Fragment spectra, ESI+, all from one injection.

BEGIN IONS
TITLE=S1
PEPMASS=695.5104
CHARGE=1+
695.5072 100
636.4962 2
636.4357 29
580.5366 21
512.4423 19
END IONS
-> [M+Na]+ of SM 32:2;O2, C37H73N2O6P. Retention time: 273 s.
Assigned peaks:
  512.4423 C32H59NNaO2+ (loss of C5H14NO4P)
  636.4357 C34H64NNaO6P+ (loss of C3H9N)
  695.5072 precursor

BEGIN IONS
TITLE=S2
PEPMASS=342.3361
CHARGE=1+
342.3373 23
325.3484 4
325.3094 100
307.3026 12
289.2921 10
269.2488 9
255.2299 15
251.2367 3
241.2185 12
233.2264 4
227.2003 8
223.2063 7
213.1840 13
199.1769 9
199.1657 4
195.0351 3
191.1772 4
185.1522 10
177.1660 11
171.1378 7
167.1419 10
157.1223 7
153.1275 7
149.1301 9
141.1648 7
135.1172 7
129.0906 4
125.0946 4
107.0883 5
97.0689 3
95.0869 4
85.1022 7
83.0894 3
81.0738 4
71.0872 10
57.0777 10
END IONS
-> Ion formula C21H44NO2+; adduct and structure open. Retention time: 242 s.
Assigned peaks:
  85.1022 C6H13+
  129.0906 C7H13O2+
  135.1172 C10H15+
  141.1648 C10H21+
  153.1275 C10H17O+ (loss of C11H27NO)
  157.1223 C9H17O2+ (loss of C12H27N)
  171.1378 C10H19O2+ (loss of C11H25N)
  227.2003 C14H27O2+ (loss of C7H17N)
  269.2488 C17H33O2+ (loss of C4H11N)
  325.3094 C21H41O2+ (loss of NH3)
  342.3373 precursor

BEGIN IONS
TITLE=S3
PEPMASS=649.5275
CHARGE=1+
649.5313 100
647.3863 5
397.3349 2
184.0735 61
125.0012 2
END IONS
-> Fragments are those of a sphingomyelin. Mass fits SM 30:0;O2, C35H73N2O6P, as [M+H]+. Retention time: 278 s.
Assigned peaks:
  184.0735 C5H15NO4P+
  649.5313 precursor

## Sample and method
Study organism: Homo sapiens/Rattus norvegicus
Study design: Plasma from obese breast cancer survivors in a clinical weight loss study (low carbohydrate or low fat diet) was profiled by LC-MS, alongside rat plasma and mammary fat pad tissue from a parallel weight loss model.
Method: QTOF positive mode
Project: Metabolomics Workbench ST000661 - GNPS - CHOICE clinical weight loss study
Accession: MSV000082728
